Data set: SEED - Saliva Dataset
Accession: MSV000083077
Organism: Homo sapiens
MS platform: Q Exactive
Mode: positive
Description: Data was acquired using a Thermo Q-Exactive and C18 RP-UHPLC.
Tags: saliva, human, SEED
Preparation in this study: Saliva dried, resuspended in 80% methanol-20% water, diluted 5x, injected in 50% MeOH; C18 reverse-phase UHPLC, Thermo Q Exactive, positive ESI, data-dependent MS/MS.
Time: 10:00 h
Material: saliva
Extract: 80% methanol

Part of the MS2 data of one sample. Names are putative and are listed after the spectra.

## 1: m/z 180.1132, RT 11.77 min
56.050 5 C3H6N+ loss of C6H8N2O
59.061 4 C2H7N2+ loss of C7H7NO
72.937 6
90.947 4
95.060 4
97.076 8 C5H9N2+ loss of C4H5NO
98.060 4 C5H8NO+ loss of C4H6N2
110.071 5 C5H8N3+ loss of C4H6O
111.092 4 C6H11N2+ loss of C3H3NO
113.964 4
116.972 20
121.076 16 C7H9N2+ loss of C2H5NO
122.060 3
122.071 5 C6H8N3+ loss of C3H6O
124.087 15 C6H10N3+ loss of C3H4O
125.071 5 C6H9N2O+ loss of C3H5N
135.092 20 C8H11N2+ loss of CH3NO
136.087 9 C7H10N3+ loss of C2H4O
137.082 4
137.107 5 C8H13N2+ loss of HNCO
138.066 6 C6H8N3O+ loss of C3H6
138.103 99 C7H12N3+ loss of C2H2O
139.086 15 C7H11N2O+ loss of C2H3N
139.098 13
139.106 4
139.988 7
148.962 5
152.119 8 C8H14N3+ loss of CO
155.975 23
156.970 10
162.066 11
162.102 12 C9H12N3+ loss of H2O
163.087 27 C9H11N2O+ loss of NH3
163.098 5
164.082 11 C8H10N3O+ loss of CH4
180.113 100 C9H14N3O+ (precursor)
## 2: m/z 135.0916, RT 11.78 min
54.034 1
66.034 1
67.055 1
68.050 1
83.061 1
91.055 1
93.045 2 C5H5N2+ loss of C3H6
94.065 7 C6H8N+ loss of C2H3N
95.060 9 C5H7N2+ loss of C3H4
95.073 3
96.044 1
96.068 7
107.050 1
107.061 3 C6H7N2+ loss of C2H4
108.056 2
108.081 3 C7H10N+ loss of HCN
109.076 48 C6H9N2+ loss of C2H2
118.065 3 C8H8N+ loss of NH3
119.060 4 C7H7N2+ loss of CH4
135.092 100 C8H11N2+ (precursor)
## 3: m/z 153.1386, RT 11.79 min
59.061 1 C2H7N2+ loss of C7H10
70.065 1 C4H8N+ loss of C5H9N
71.061 2 C3H7N2+ loss of C6H10
83.061 1 C4H7N2+ loss of C5H10
94.065 1 C6H8N+ loss of C3H9N
95.060 1 C5H7N2+ loss of C4H10
96.081 1 C6H10N+ loss of C3H7N
109.076 1 C6H9N2+ loss of C3H8
110.072 1
110.084 2
111.066 1
111.092 3 C6H11N2+ loss of C3H6
112.076 1
112.087 2
112.112 1 C7H14N+ loss of C2H3N
124.087 1
125.107 1 C7H13N2+ loss of C2H4
135.091 1
136.087 1
153.139 100 C9H17N2+ (precursor)
## 4: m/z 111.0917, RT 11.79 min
69.045 2 C3H5N2+ loss of C3H6
70.065 17 C4H8N+ loss of C2H3N
83.060 1 C4H7N2+ loss of C2H4
93.045 1
94.065 1
96.068 1
111.092 100 C6H11N2+ (precursor)
## 5: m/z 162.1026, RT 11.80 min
71.941 1
80.050 1 C5H6N+ loss of C4H6N2
94.065 1 C6H8N+ loss of C3H4N2
95.060 1 C5H7N2+ loss of C4H5N
109.076 1 C6H9N2+ loss of C3H3N
111.969 1
112.967 1
120.081 1 C8H10N+ loss of CH2N2
121.076 3 C7H9N2+ loss of C2H3N
122.071 2 C6H8N3+ loss of C3H4
122.084 1 C7H10N2+•
122.096 1 C8H12N+ loss of CN2
123.079 1 C6H9N3+•
135.092 1 C8H11N2+ loss of HCN
136.087 1 C7H10N3+ loss of C2H2
145.076 1 C9H9N2+ loss of NH3
146.096 1
147.079 1 C8H9N3+•
162.103 100 C9H12N3+ (precursor)
## 6: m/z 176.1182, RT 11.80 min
94.065 1 C6H8N+ loss of C4H6N2
95.060 3 C5H7N2+ loss of C5H7N
107.060 1 C6H7N2+ loss of C4H7N
108.081 1 C7H10N+ loss of C3H4N2
109.076 1 C6H9N2+ loss of C4H5N
118.065 1 C8H8N+ loss of C2H6N2
119.060 1 C7H7N2+ loss of C3H7N
133.076 1 C8H9N2+ loss of C2H5N
134.071 3 C7H8N3+ loss of C3H6
134.096 1 C9H12N+ loss of CH2N2
135.055 1
135.066 2
135.092 6 C8H11N2+ loss of C2H3N
136.076 1
136.087 5 C7H10N3+ loss of C3H4
136.099 2 C8H12N2+•
136.111 1
137.095 2 C7H11N3+•
147.092 1 C9H11N2+ loss of CH3N
148.087 3 C8H10N3+ loss of C2H4
149.107 1 C9H13N2+ loss of HCN
150.102 1 C8H12N3+ loss of C2H2
158.071 2
158.096 1
159.066 2
159.092 5 C10H11N2+ loss of NH3
160.087 2 C9H10N3+ loss of CH4
161.095 3 C9H11N3+•
176.118 100 C10H14N3+ (precursor)
## 7: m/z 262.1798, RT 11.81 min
57.070 6 C4H9+
58.066 19 C3H8N+
123.044 1
147.080 1
149.060 2 C9H9O2+ loss of C7H15N
164.107 2 C10H14NO+ loss of C6H10O
165.091 1
179.107 2 C11H15O2+ loss of C5H9N
189.091 7 C12H13O2+ loss of C4H11N
205.122 1
206.117 2 C12H16NO2+ loss of C4H8
217.159 1 C15H21O+ loss of CH3NO
221.156 1
245.153 2 C16H21O2+ loss of NH3
262.180 100 C16H24NO2+ (precursor)
## 8: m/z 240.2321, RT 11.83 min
55.055 10 C4H7+ loss of C11H23NO
57.070 10 C4H9+ loss of C11H21NO
58.066 1
60.045 20 C2H6NO+ loss of C13H24
64.978 1
69.070 33 C5H9+ loss of C10H21NO
70.073 1
71.086 6 C5H11+ loss of C10H19NO
72.081 1
83.086 22 C6H11+ loss of C9H19NO
85.101 11 C6H13+ loss of C9H17NO
86.097 2 C5H12N+ loss of C10H18O
95.085 1
97.101 25 C7H13+ loss of C8H17NO
99.118 1
100.112 3 C6H14N+ loss of C9H16O
111.117 24 C8H15+ loss of C7H15NO
112.120 1
114.128 1
125.133 7 C9H17+ loss of C6H13NO
142.123 1
142.159 1
181.047 2
181.195 6 C13H25+ loss of C2H5NO
198.222 57 C13H28N+ loss of C2H2O
199.098 1
199.225 4
206.889 1
234.884 1
240.232 100 C15H30NO+ (precursor)
## 9: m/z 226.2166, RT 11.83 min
55.055 14 C4H7+ loss of C10H21NO
57.070 7 C4H9+ loss of C10H19NO
60.045 31 C2H6NO+ loss of C12H22
69.070 29 C5H9+ loss of C9H19NO
71.086 7 C5H11+ loss of C9H17NO
72.081 1
83.086 30 C6H11+ loss of C8H17NO
85.101 4 C6H13+ loss of C8H15NO
86.097 1
90.977 9
95.086 1
97.101 33 C7H13+ loss of C7H15NO
98.104 1
100.112 1
111.117 19 C8H15+ loss of C6H13NO
114.091 1
114.128 1
118.943 1
119.951 1
149.962 1
157.974 2
166.063 1
167.180 7 C12H23+ loss of C2H5NO
174.901 1
184.206 56 C12H26N+ loss of C2H2O
184.889 3
185.209 4
192.912 3
210.922 1
220.906 5
226.217 100 C14H28NO+ (precursor)
## 10: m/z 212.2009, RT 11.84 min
55.055 8 C4H7+ loss of C9H19NO
57.070 4 C4H9+ loss of C9H17NO
60.045 29 C2H6NO+ loss of C11H20
69.070 21 C5H9+ loss of C8H17NO
71.086 4 C5H11+ loss of C8H15NO
73.065 29 C4H9O+ loss of C9H17N
83.086 50 C6H11+ loss of C7H15NO
91.054 5 C7H7+ loss of C6H19NO
97.065 5 C6H9O+ loss of C7H17N
97.101 52 C7H13+ loss of C6H13NO
109.028 5
111.117 5 C8H15+ loss of C5H11NO
139.039 27
141.055 48
146.133 5
147.945 5
148.944 16
153.164 8 C11H21+ loss of C2H5NO
170.190 67 C11H24N+ loss of C2H2O
206.805 4
212.201 100 C13H26NO+ (precursor)

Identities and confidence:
1 (180.1132): Ion formula probably C9H14N3O+.
2 (135.0916): Ion formula C8H11N2+; adduct and structure open. Confidence 1.00.
3 (153.1386): Ion formula C9H17N2+; adduct and structure open.
4 (111.0917): Ion formula C6H11N2+; adduct and structure open. Confidence 1.00.
5 (162.1026): Ion formula C9H12N3+; adduct and structure open.
6 (176.1182): Ion formula C10H14N3+; adduct and structure open. Confidence 0.99.
7 (262.1798): Ion formula C16H24NO2+; adduct and structure open.
8 (240.2321): Ion formula C15H30NO+; adduct and structure open.
9 (226.2166): Ion formula C14H28NO+; adduct and structure open. Confidence 1.00.
10 (212.2009): Ion formula C13H26NO+; adduct and structure open. Confidence 1.00.
